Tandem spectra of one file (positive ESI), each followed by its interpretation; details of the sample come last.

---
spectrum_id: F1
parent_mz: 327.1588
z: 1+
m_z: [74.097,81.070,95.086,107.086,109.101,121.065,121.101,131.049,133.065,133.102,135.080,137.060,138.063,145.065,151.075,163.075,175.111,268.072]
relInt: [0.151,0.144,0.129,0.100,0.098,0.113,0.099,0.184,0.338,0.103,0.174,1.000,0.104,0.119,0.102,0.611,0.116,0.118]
assignment: [null,"C6H9+","C7H11+","C8H11+","C8H13+","C8H9O+",null,"C9H7O+","C9H9O+",null,"C9H11O+","C8H9O2+",null,"C10H9O+","C9H11O2+","C10H11O2+","C12H15O+",null]
Composition C20H23O4+; not identified further. RT 5.4 min.

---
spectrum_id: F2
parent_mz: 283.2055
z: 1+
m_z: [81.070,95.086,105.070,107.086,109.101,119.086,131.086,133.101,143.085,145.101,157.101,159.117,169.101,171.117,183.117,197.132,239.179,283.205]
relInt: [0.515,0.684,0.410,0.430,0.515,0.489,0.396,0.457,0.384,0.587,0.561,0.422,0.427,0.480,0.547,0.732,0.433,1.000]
assignment: ["C6H9+","C7H11+","C8H9+","C8H11+","C8H13+","C9H11+",null,null,"C11H11+",null,null,null,"C13H13+",null,"C14H15+","C15H17+ (C5H10O lost)","C18H23+ (C2H4O lost)","C20H27O+ (precursor)"]
Composition C20H27O+; not identified further. RT 5.4 min.

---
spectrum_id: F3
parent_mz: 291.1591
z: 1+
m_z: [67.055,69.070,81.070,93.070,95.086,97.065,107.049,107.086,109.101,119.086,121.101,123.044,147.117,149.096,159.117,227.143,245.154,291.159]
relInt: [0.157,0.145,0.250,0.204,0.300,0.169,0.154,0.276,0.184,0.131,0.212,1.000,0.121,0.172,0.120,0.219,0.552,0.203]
assignment: ["C5H7+","C5H9+","C6H9+","C7H9+","C7H11+","C6H9O+","C7H7O+","C8H11+","C8H13+","C9H11+",null,"C7H7O2+",null,null,null,"C16H19O+ (CH2O2 + H2O lost)","C16H21O2+ (CH2O2 lost)","C17H23O4+ (precursor)"]
Composition C17H23O4+; not identified further. RT 5.4 min.

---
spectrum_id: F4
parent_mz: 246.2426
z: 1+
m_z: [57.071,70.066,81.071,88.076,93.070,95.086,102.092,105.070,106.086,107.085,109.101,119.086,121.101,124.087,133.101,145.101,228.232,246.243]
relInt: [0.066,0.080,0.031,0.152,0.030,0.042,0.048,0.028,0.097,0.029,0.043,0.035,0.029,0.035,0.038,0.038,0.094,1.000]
assignment: ["C4H9+",null,"C6H9+",null,"C7H9+","C7H11+",null,null,null,"C8H11+","C8H13+",null,null,null,null,null,"C14H30NO+ (H2O lost)","C14H32NO2+ (precursor)"]
Composition C14H32NO2+; not identified further. RT 5.4 min.

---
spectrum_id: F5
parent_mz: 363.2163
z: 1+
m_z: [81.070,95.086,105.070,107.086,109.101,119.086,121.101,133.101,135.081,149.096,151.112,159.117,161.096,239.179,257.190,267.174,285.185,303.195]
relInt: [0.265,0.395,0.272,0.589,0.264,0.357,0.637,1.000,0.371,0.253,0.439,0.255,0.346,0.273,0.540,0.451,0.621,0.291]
assignment: ["C6H9+","C7H11+","C8H9+","C8H11+","C8H13+","C9H11+",null,null,"C9H11O+",null,"C10H15O+",null,"C11H13O+","C18H23+","C18H25O+","C19H23O+ (C2H8O4 lost)","C19H25O2+ (C2H6O3 lost)","C19H27O3+ (C2H4O2 lost)"]
C21H31O5+; most likely C21H30O5 as [M+H]+. No structure assigned. RT 5.5 min.
Chance of each structure for C21H30O5 [M+H]+: 7% cespitulactone A monoacetate, C=C1CCC2CCC(OC(=O)CC(C)=CC(OC(C)=O)C1)C(=O)C2(C)C; 6% ludongnin G, COC1OCC2(C)CCCC3(COC(=O)C45CC(CCC43)C(C)C5=O)C12; 3% C=C1CCC2CCC(=O)C(O)(C(=O)CC(C)=CC(OC(C)=O)C1)C2(C)C; 84% none of these

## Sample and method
Source given for the study: environmental samples
Mass spectrometer: Q Exactive HF
Preparation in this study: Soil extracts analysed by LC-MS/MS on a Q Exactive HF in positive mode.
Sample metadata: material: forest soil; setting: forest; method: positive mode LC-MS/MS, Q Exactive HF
Study: Tuebingen Forest Soil Meta-Metabolome
Keywords: Soil, Meta-Metabolome
